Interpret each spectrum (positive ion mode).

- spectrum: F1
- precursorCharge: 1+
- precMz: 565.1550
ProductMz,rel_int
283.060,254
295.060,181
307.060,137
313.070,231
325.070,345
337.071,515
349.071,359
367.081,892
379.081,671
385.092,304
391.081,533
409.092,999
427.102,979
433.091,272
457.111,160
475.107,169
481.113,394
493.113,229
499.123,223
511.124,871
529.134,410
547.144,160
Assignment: C26H28O14, seen as [M+H]+. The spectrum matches Isoschaftoside, O=c1cc(-c2ccc(O)cc2)oc2c(C3OC(CO)C(O)C(O)C3O)c(O)c(C3OCC(O)C(O)C3O)c(O)c12 (MSI level 2). The spectrum does not separate it from Schaftoside (O=c1cc(-c2ccc(O)cc2)oc2c(C3OCC(O)C(O)C3O)c(O)c(C3OC(CO)C(O)C(O)C3O)c(O)c12). Retention 249 s.
Annotated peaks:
  529.134 C26H25O12+ (loss of 2 H2O)
  511.124 C26H23O11+ (loss of 3 H2O)
  499.123 C25H23O11+ (loss of CH6O3)
  493.113 C26H21O10+ (loss of H8O4)
  481.113 C25H21O10+ (loss of CH8O4)
  475.107 C19H23O14+ (loss of C7H6)
  457.111 C23H21O10+ (loss of C3H8O4)
  433.091 C24H17O8+ (loss of C2H12O6)
  427.102 C22H19O9+ (loss of C4H10O5)
  385.092 C20H17O8+ (loss of C6H12O6)
  367.081 C20H15O7+ (loss of C6H14O7)
  337.071 C19H13O6+
  325.070 C18H13O6+
  307.060 C18H11O5+
  295.060 C17H11O5+

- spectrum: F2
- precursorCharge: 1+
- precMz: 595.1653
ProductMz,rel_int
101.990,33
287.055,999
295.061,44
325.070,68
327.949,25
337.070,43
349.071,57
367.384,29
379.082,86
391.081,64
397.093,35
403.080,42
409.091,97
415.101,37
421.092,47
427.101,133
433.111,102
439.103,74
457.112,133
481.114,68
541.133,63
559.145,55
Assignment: Composition C27H31O15+; not identified further. Confidence 1.00. Retention 250 s.
Annotated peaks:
  559.145 C27H27O13+ (loss of 2 H2O)
  541.133 C27H25O12+ (loss of 3 H2O)
  481.114 C25H21O10+ (loss of C2H10O5)
  457.112 C23H21O10+ (loss of C4H10O5)
  433.111 C21H21O10+ (loss of C6H10O5)
  427.101 C22H19O9+ (loss of C5H12O6)
  337.070 C19H13O6+
  325.070 C18H13O6+
  295.061 C17H11O5+
  287.055 C15H11O6+

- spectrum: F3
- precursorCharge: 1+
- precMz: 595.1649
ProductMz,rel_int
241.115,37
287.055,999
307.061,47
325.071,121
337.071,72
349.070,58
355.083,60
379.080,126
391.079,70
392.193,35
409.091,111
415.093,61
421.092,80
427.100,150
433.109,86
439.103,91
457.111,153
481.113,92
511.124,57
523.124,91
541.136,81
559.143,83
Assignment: Level 3: C27H30O15 | [M+H]+ | Vicenin 2 or isomer | c1cc(-c2cc(=O)c3c(O)c(C4OC(CO)C(O)C(O)C4O)c(O)c(C4OC(CO)C(O)C(O)C4O)c3o2)ccc1O. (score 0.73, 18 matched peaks). Retention 251 s.
Annotated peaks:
  559.143 C27H27O13+ (loss of 2 H2O)
  541.136 C27H25O12+ (loss of 3 H2O)
  523.124 C27H23O11+ (loss of H8O4)
  511.124 C26H23O11+ (loss of CH8O4)
  481.113 C25H21O10+ (loss of C2H10O5)
  457.111 C23H21O10+ (loss of C4H10O5)
  427.100 C22H19O9+ (loss of C5H12O6)
  355.083 C19H15O7+
  337.071 C19H13O6+
  325.071 C18H13O6+
  307.061 C18H11O5+
  287.055 C15H11O6+

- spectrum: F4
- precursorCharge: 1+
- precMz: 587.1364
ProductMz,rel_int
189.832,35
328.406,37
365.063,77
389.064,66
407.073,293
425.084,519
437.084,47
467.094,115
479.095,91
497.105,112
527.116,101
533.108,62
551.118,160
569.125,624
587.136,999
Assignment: C26H28NaO14+; most likely C26H28O14 as [M+Na]+. No structure assigned. Confidence 0.97. Retention 251 s.
Structure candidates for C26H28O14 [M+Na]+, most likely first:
  O=c1cc(-c2ccc(O)cc2)oc2cc(OC3OC(CO)C(O)C(O)C3O)c(C3OCC(O)C(O)C3O)c(O)c12: 19%
  Schaftoside, O=c1cc(-c2ccc(O)cc2)oc2c(C3OCC(O)C(O)C3O)c(O)c(C3OC(CO)C(O)C(O)C3O)c(O)c12: 11%
  Isoschaftoside, O=c1cc(-c2ccc(O)cc2)oc2c(C3OC(CO)C(O)C(O)C3O)c(O)c(C3OCC(O)C(O)C3O)c(O)c12: 8%
  O=c1cc(-c2ccc(OC3OC(CO)C(O)C(O)C3O)cc2)oc2cc(O)c(C3OCC(O)C(O)C3O)c(O)c12: 3%
  O=c1c(C2OCC(O)C(O)C2O)c(-c2ccc(O)cc2)oc2cc(O)c(C3OC(CO)C(O)C(O)C3O)c(O)c12: 3%
  not listed: 56%
Annotated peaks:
  587.136 precursor
  569.125 C26H26NaO13+ (loss of H2O)
  527.116 C24H24NaO12+ (loss of C2H4O2)
  497.105 C23H22NaO11+ (loss of C3H6O3)
  467.094 C22H20NaO10+ (loss of C4H8O4)
  437.084 C21H18NaO9+ (loss of C5H10O5)
  425.084 C20H18NaO9+ (loss of C6H10O5)
  407.073 C20H16NaO8+ (loss of C6H12O6)
  389.064 C20H14NaO7+ (loss of C6H14O7)
  365.063 C18H14NaO7+

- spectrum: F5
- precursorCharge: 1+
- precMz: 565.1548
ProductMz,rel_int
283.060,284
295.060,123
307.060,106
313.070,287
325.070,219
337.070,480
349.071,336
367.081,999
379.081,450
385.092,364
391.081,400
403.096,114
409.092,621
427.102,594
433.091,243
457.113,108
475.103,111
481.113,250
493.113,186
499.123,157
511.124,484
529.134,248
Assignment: C26H28O14, [M+H]+: Isoschaftoside or an isomer (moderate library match). C1(c2c(O)c(C3OC(CO)C(O)C(O)C3O)c3oc(-c4ccc(O)cc4)cc(=O)c3c2O)OCC(O)C(O)C1O The isomer Schaftoside (O=c1cc(-c2ccc(O)cc2)oc2c(C3OCC(O)C(O)C3O)c(O)c(C3OC(CO)C(O)C(O)C3O)c(O)c12) fits about as well. Retention 252 s.
Annotated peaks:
  529.134 C26H25O12+ (loss of 2 H2O)
  511.124 C26H23O11+ (loss of 3 H2O)
  499.123 C25H23O11+ (loss of CH6O3)
  493.113 C26H21O10+ (loss of H8O4)
  481.113 C25H21O10+ (loss of CH8O4)
  475.103 C26H19O9+ (loss of H10O5)
  433.091 C24H17O8+ (loss of C2H12O6)
  427.102 C22H19O9+ (loss of C4H10O5)
  385.092 C20H17O8+ (loss of C6H12O6)
  367.081 C20H15O7+ (loss of C6H14O7)
  337.070 C19H13O6+
  325.070 C18H13O6+
  307.060 C18H11O5+
  295.060 C17H11O5+

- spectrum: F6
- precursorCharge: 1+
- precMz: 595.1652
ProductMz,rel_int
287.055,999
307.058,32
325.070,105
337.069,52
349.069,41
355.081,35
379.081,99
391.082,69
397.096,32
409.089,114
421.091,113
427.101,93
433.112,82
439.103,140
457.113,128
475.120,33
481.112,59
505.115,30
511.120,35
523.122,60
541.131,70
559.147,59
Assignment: Composition C27H31O15+; not identified further. Confidence 1.00. Retention 252 s.
Annotated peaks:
  559.147 C27H27O13+ (loss of 2 H2O)
  541.131 C27H25O12+ (loss of 3 H2O)
  523.122 C27H23O11+ (loss of H8O4)
  481.112 C25H21O10+ (loss of C2H10O5)
  457.113 C23H21O10+ (loss of C4H10O5)
  433.112 C21H21O10+ (loss of C6H10O5)
  427.101 C22H19O9+ (loss of C5H12O6)
  325.070 C18H13O6+
  287.055 C15H11O6+

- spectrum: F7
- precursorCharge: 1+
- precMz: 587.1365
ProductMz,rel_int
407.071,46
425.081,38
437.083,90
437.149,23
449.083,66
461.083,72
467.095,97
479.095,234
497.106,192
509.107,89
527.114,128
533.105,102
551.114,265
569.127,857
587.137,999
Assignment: Formula C26H28O14, ion [M+Na]+. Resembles Schaftoside (C1(O)C(c2c(O)c(C3OC(CO)C(O)C(O)C3O)c(O)c3c(=O)cc(-c4ccc(O)cc4)oc23)OCC(O)C1O) but not peak for peak; possibly an isomer. Could also be Isoschaftoside (O=c1cc(-c2ccc(O)cc2)oc2c(C3OC(CO)C(O)C(O)C3O)c(O)c(C3OCC(O)C(O)C3O)c(O)c12). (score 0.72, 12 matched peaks). Retention 252 s.
Annotated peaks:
  587.137 precursor
  569.127 C26H26NaO13+ (loss of H2O)
  527.114 C24H24NaO12+ (loss of C2H4O2)
  467.095 C22H20NaO10+ (loss of C4H8O4)
  449.083 C22H18NaO9+ (loss of C4H10O5)
  437.083 C21H18NaO9+ (loss of C5H10O5)

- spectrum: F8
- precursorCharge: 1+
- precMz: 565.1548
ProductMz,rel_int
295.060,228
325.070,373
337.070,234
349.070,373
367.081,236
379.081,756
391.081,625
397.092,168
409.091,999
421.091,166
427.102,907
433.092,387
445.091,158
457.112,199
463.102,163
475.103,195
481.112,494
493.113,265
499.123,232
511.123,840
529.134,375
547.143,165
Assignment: Isoschaftoside, C26H28O14, [M+H]+, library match (level 2). SMILES O=c1cc(-c2ccc(O)cc2)oc2c(C3OC(CO)C(O)C(O)C3O)c(O)c(C3OCC(O)C(O)C3O)c(O)c12 Alternative with the same formula: Schaftoside (O=c1cc(-c2ccc(O)cc2)oc2c(C3OCC(O)C(O)C3O)c(O)c(C3OC(CO)C(O)C(O)C3O)c(O)c12). Retention 252 s.
Annotated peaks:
  529.134 C26H25O12+ (loss of 2 H2O)
  511.123 C26H23O11+ (loss of 3 H2O)
  499.123 C25H23O11+ (loss of CH6O3)
  493.113 C26H21O10+ (loss of H8O4)
  481.112 C25H21O10+ (loss of CH8O4)
  475.103 C26H19O9+ (loss of H10O5)
  463.102 C25H19O9+ (loss of CH10O5)
  457.112 C23H21O10+ (loss of C3H8O4)
  433.092 C24H17O8+ (loss of C2H12O6)
  427.102 C22H19O9+ (loss of C4H10O5)
  421.091 C23H17O8+ (loss of C3H12O6)
  397.092 C21H17O8+ (loss of C5H12O6)
  367.081 C20H15O7+ (loss of C6H14O7)
  337.070 C19H13O6+
  325.070 C18H13O6+
  295.060 C17H11O5+

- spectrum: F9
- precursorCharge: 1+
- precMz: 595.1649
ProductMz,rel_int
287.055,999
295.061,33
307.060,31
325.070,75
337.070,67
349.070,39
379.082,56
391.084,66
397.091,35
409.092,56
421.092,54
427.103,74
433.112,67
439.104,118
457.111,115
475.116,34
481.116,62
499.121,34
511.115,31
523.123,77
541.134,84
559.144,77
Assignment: Composition C27H31O15+; not identified further. Confidence 1.00. Retention 253 s.
Annotated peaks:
  559.144 C27H27O13+ (loss of 2 H2O)
  541.134 C27H25O12+ (loss of 3 H2O)
  523.123 C27H23O11+ (loss of H8O4)
  481.116 C25H21O10+ (loss of C2H10O5)
  457.111 C23H21O10+ (loss of C4H10O5)
  433.112 C21H21O10+ (loss of C6H10O5)
  427.103 C22H19O9+ (loss of C5H12O6)
  337.070 C19H13O6+
  325.070 C18H13O6+
  287.055 C15H11O6+

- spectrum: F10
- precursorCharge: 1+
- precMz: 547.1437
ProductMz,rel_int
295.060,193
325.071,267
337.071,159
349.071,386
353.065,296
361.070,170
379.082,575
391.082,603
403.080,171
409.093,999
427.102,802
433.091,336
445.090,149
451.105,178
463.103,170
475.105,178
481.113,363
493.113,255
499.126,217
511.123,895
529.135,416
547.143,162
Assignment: Composition C26H27O13+; not identified further. Confidence 1.00. Retention 253 s.
Annotated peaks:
  547.143 precursor
  529.135 C26H25O12+ (loss of H2O)
  511.123 C26H23O11+ (loss of 2 H2O)
  499.126 C25H23O11+ (loss of CH4O2)
  493.113 C26H21O10+ (loss of 3 H2O)
  481.113 C25H21O10+ (loss of CH6O3)
  475.105 C26H19O9+ (loss of H8O4)
  463.103 C25H19O9+ (loss of CH8O4)
  451.105 C24H19O9+ (loss of C2H8O4)
  445.090 C25H17O8+ (loss of CH10O5)
  433.091 C24H17O8+ (loss of C2H10O5)
  427.102 C22H19O9+ (loss of C4H8O4)
  409.093 C22H17O8+ (loss of C4H10O5)
  403.080 C23H15O7+ (loss of C3H12O6)
  379.082 C21H15O7+ (loss of C5H12O6)
  353.065 C19H13O7+ (loss of C7H14O6)
  349.071 C20H13O6+ (loss of C6H14O7)
  337.071 C19H13O6+
  325.071 C18H13O6+
  295.060 C17H11O5+

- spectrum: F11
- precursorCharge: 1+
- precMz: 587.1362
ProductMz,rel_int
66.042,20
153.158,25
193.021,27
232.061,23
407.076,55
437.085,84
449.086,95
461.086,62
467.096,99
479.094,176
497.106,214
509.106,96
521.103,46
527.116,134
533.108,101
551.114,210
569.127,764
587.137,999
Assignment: [M+Na]+ of C26H28O14. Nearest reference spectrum Schaftoside, c12c(O)c(C3OC(CO)C(O)C(O)C3O)c(O)c(C3OCC(O)C(O)C3O)c1oc(-c1ccc(O)cc1)cc2=O; the fit is partial, so an isomer is as likely. Could also be Isoschaftoside (O=c1cc(-c2ccc(O)cc2)oc2c(C3OC(CO)C(O)C(O)C3O)c(O)c(C3OCC(O)C(O)C3O)c(O)c12). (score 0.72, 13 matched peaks). Retention 253 s.
Annotated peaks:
  587.137 precursor
  569.127 C26H26NaO13+ (loss of H2O)
  527.116 C24H24NaO12+ (loss of C2H4O2)
  479.094 C23H20NaO10+ (loss of C3H8O4)
  407.076 C20H16NaO8+ (loss of C6H12O6)

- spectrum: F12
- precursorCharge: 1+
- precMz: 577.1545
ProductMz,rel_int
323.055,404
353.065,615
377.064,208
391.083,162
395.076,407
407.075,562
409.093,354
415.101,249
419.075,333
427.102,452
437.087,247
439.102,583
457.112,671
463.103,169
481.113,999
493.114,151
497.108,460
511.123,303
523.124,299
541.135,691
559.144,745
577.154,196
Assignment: Composition C27H29O14+; not identified further. Confidence 1.00. Retention 253 s.
Structure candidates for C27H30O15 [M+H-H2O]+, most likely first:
  Vicenin 2, O=c1cc(-c2ccc(O)cc2)oc2c(C3OC(CO)C(O)C(O)C3O)c(O)c(C3OC(CO)C(O)C(O)C3O)c(O)c12: 20%
  O=c1c(-c2ccc(O)cc2)coc2c(C3OC(CO)C(O)C(O)C3O)c(O)c(C3OC(CO)C(O)C(O)C3O)c(O)c12: 6%
  not listed: 74%
Annotated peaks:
  577.154 precursor
  559.144 C27H27O13+ (loss of H2O)
  541.135 C27H25O12+ (loss of 2 H2O)
  523.124 C27H23O11+ (loss of 3 H2O)
  511.123 C26H23O11+ (loss of CH6O3)
  497.108 C25H21O11+ (loss of C2H8O3)
  493.114 C26H21O10+ (loss of CH8O4)
  481.113 C25H21O10+ (loss of C2H8O4)
  463.103 C25H19O9+ (loss of C2H10O5)
  457.112 C23H21O10+ (loss of C4H8O4)
  439.102 C23H19O9+ (loss of C4H10O5)
  427.102 C22H19O9+ (loss of C5H10O5)
  415.101 C21H19O9+ (loss of C6H10O5)
  409.093 C22H17O8+ (loss of C5H12O6)
  395.076 C21H15O8+ (loss of C6H14O6)
  353.065 C19H13O7+
  323.055 C18H11O6+

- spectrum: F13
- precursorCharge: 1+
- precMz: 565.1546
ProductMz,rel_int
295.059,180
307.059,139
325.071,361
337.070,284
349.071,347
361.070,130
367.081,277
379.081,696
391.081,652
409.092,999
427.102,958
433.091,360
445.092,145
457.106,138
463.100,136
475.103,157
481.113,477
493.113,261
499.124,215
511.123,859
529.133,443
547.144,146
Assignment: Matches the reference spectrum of Isoschaftoside. Formula C26H28O14, ion [M+H]+, structure O=c1cc(-c2ccc(O)cc2)oc2c(C3OC(CO)C(O)C(O)C3O)c(O)c(C3OCC(O)C(O)C3O)c(O)c12. Could also be Schaftoside (O=c1cc(-c2ccc(O)cc2)oc2c(C3OCC(O)C(O)C3O)c(O)c(C3OC(CO)C(O)C(O)C3O)c(O)c12). Retention 254 s.
Annotated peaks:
  529.133 C26H25O12+ (loss of 2 H2O)
  511.123 C26H23O11+ (loss of 3 H2O)
  499.124 C25H23O11+ (loss of CH6O3)
  493.113 C26H21O10+ (loss of H8O4)
  481.113 C25H21O10+ (loss of CH8O4)
  475.103 C26H19O9+ (loss of H10O5)
  463.100 C25H19O9+ (loss of CH10O5)
  445.092 C25H17O8+ (loss of CH12O6)
  433.091 C24H17O8+ (loss of C2H12O6)
  427.102 C22H19O9+ (loss of C4H10O5)
  367.081 C20H15O7+ (loss of C6H14O7)
  337.070 C19H13O6+
  325.071 C18H13O6+
  307.059 C18H11O5+
  295.059 C17H11O5+

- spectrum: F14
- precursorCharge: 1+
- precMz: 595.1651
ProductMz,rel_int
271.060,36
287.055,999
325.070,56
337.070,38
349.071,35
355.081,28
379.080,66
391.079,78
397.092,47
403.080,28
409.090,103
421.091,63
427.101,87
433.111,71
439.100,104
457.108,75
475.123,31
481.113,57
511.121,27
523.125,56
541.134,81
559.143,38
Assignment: Composition C27H31O15+; not identified further. Confidence 1.00. Retention 254 s.
Annotated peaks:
  541.134 C27H25O12+ (loss of 3 H2O)
  523.125 C27H23O11+ (loss of H8O4)
  481.113 C25H21O10+ (loss of C2H10O5)
  433.111 C21H21O10+ (loss of C6H10O5)
  427.101 C22H19O9+ (loss of C5H12O6)
  397.092 C21H17O8+ (loss of C6H14O7)
  325.070 C18H13O6+
  287.055 C15H11O6+

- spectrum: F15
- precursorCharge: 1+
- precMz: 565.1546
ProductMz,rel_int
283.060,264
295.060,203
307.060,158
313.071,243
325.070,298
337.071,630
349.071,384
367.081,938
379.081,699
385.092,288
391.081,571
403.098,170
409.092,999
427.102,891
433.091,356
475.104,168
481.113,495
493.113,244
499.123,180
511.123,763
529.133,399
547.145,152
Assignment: Neutral formula C26H28O14 ([M+H]+); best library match Isoschaftoside, SMILES O=c1cc(-c2ccc(O)cc2)oc2c(C3OC(CO)C(O)C(O)C3O)c(O)c(C3OCC(O)C(O)C3O)c(O)c12. Could also be Schaftoside (O=c1cc(-c2ccc(O)cc2)oc2c(C3OCC(O)C(O)C3O)c(O)c(C3OC(CO)C(O)C(O)C3O)c(O)c12). Retention 255 s.
Annotated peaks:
  529.133 C26H25O12+ (loss of 2 H2O)
  511.123 C26H23O11+ (loss of 3 H2O)
  499.123 C25H23O11+ (loss of CH6O3)
  493.113 C26H21O10+ (loss of H8O4)
  481.113 C25H21O10+ (loss of CH8O4)
  475.104 C26H19O9+ (loss of H10O5)
  433.091 C24H17O8+ (loss of C2H12O6)
  427.102 C22H19O9+ (loss of C4H10O5)
  367.081 C20H15O7+ (loss of C6H14O7)
  337.071 C19H13O6+
  325.070 C18H13O6+
  313.071 C17H13O6+
  307.060 C18H11O5+
  295.060 C17H11O5+

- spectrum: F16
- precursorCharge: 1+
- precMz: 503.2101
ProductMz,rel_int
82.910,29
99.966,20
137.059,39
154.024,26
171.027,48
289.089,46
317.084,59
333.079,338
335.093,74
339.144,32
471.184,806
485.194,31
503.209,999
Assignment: C21H36NaO12+; most likely C21H36O12 as [M+Na]+. No structure assigned. Confidence 0.98. Retention 255 s.
Annotated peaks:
  503.209 precursor
  471.184 C20H32NaO11+ (loss of CH4O)
  335.093 C11H20NaO10+ (loss of C10H16O2)
  333.079 C11H18NaO10+ (loss of C10H18O2)
  317.084 C11H18NaO9+ (loss of C10H18O3)
  289.089 C10H18NaO8+
  171.027 C5H8NaO5+
  137.059 C8H9O2+

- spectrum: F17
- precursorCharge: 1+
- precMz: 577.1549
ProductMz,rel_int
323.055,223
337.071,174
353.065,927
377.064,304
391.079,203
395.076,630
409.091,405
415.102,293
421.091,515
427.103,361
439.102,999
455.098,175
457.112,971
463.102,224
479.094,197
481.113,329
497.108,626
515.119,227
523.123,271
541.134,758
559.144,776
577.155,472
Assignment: Composition C27H29O14+; not identified further. Confidence 1.00. Retention 256 s.
Structure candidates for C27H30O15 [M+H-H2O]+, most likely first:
  Vicenin 2, O=c1cc(-c2ccc(O)cc2)oc2c(C3OC(CO)C(O)C(O)C3O)c(O)c(C3OC(CO)C(O)C(O)C3O)c(O)c12: 20%
  O=c1c(-c2ccc(O)cc2)coc2c(C3OC(CO)C(O)C(O)C3O)c(O)c(C3OC(CO)C(O)C(O)C3O)c(O)c12: 6%
  not listed: 74%
Annotated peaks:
  577.155 precursor
  559.144 C27H27O13+ (loss of H2O)
  541.134 C27H25O12+ (loss of 2 H2O)
  523.123 C27H23O11+ (loss of 3 H2O)
  515.119 C25H23O12+ (loss of C2H6O2)
  497.108 C25H21O11+ (loss of C2H8O3)
  481.113 C25H21O10+ (loss of C2H8O4)
  463.102 C25H19O9+ (loss of C2H10O5)
  457.112 C23H21O10+ (loss of C4H8O4)
  455.098 C23H19O10+ (loss of C4H10O4)
  439.102 C23H19O9+ (loss of C4H10O5)
  427.103 C22H19O9+ (loss of C5H10O5)
  415.102 C21H19O9+ (loss of C6H10O5)
  409.091 C22H17O8+ (loss of C5H12O6)
  395.076 C21H15O8+ (loss of C6H14O6)
  353.065 C19H13O7+
  337.071 C19H13O6+
  323.055 C18H11O6+

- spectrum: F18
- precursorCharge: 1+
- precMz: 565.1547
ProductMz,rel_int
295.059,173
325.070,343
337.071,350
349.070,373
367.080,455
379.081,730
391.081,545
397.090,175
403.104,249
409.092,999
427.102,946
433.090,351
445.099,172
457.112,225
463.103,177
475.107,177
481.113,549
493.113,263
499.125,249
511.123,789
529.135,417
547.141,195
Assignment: Isoschaftoside, C26H28O14, [M+H]+, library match (level 2). SMILES O=c1cc(-c2ccc(O)cc2)oc2c(C3OC(CO)C(O)C(O)C3O)c(O)c(C3OCC(O)C(O)C3O)c(O)c12 The isomer Schaftoside (O=c1cc(-c2ccc(O)cc2)oc2c(C3OCC(O)C(O)C3O)c(O)c(C3OC(CO)C(O)C(O)C3O)c(O)c12) fits about as well. Retention 256 s.
Annotated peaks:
  529.135 C26H25O12+ (loss of 2 H2O)
  511.123 C26H23O11+ (loss of 3 H2O)
  499.125 C25H23O11+ (loss of CH6O3)
  493.113 C26H21O10+ (loss of H8O4)
  481.113 C25H21O10+ (loss of CH8O4)
  475.107 C19H23O14+ (loss of C7H6)
  463.103 C25H19O9+ (loss of CH10O5)
  457.112 C23H21O10+ (loss of C3H8O4)
  445.099 C18H21O13+ (loss of C8H8O)
  433.090 C24H17O8+ (loss of C2H12O6)
  427.102 C22H19O9+ (loss of C4H10O5)
  397.090 C21H17O8+ (loss of C5H12O6)
  367.080 C20H15O7+ (loss of C6H14O7)
  337.071 C19H13O6+
  325.070 C18H13O6+
  295.059 C17H11O5+

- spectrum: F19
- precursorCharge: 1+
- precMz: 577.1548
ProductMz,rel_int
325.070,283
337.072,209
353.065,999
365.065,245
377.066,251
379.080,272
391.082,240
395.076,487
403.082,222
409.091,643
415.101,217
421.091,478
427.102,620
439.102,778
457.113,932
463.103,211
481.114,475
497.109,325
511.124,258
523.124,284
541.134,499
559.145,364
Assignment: Composition C27H29O14+; not identified further. Confidence 1.00. Retention 256 s.
Structure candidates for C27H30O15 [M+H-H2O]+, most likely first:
  Vicenin 2, O=c1cc(-c2ccc(O)cc2)oc2c(C3OC(CO)C(O)C(O)C3O)c(O)c(C3OC(CO)C(O)C(O)C3O)c(O)c12: 20%
  O=c1c(-c2ccc(O)cc2)coc2c(C3OC(CO)C(O)C(O)C3O)c(O)c(C3OC(CO)C(O)C(O)C3O)c(O)c12: 6%
  not listed: 74%
Annotated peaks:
  559.145 C27H27O13+ (loss of H2O)
  541.134 C27H25O12+ (loss of 2 H2O)
  523.124 C27H23O11+ (loss of 3 H2O)
  511.124 C26H23O11+ (loss of CH6O3)
  497.109 C25H21O11+ (loss of C2H8O3)
  481.114 C25H21O10+ (loss of C2H8O4)
  463.103 C25H19O9+ (loss of C2H10O5)
  457.113 C23H21O10+ (loss of C4H8O4)
  439.102 C23H19O9+ (loss of C4H10O5)
  427.102 C22H19O9+ (loss of C5H10O5)
  415.101 C21H19O9+ (loss of C6H10O5)
  409.091 C22H17O8+ (loss of C5H12O6)
  395.076 C21H15O8+ (loss of C6H14O6)
  379.080 C21H15O7+ (loss of C6H14O7)
  365.065 C20H13O7+
  353.065 C19H13O7+
  337.072 C19H13O6+
  325.070 C18H13O6+

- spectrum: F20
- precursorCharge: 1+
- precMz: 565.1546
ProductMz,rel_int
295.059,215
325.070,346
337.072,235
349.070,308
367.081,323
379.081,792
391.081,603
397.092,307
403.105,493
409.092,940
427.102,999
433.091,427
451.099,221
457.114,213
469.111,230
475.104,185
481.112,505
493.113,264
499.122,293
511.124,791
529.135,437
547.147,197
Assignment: C26H28O14, seen as [M+H]+. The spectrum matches Isoschaftoside, O=c1cc(-c2ccc(O)cc2)oc2c(C3OC(CO)C(O)C(O)C3O)c(O)c(C3OCC(O)C(O)C3O)c(O)c12 (MSI level 2). Retention 257 s.
Annotated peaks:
  529.135 C26H25O12+ (loss of 2 H2O)
  511.124 C26H23O11+ (loss of 3 H2O)
  499.122 C25H23O11+ (loss of CH6O3)
  493.113 C26H21O10+ (loss of H8O4)
  481.112 C25H21O10+ (loss of CH8O4)
  475.104 C26H19O9+ (loss of H10O5)
  469.111 C24H21O10+ (loss of C2H8O4)
  433.091 C24H17O8+ (loss of C2H12O6)
  427.102 C22H19O9+ (loss of C4H10O5)
  397.092 C21H17O8+ (loss of C5H12O6)
  367.081 C20H15O7+ (loss of C6H14O7)
  337.072 C19H13O6+
  325.070 C18H13O6+
  295.059 C17H11O5+

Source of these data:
Sample origin: Amphicarpaea bracteata
Acquired on: Orbitrap Fusion
Setting: botanical garden, adult live plants
Title: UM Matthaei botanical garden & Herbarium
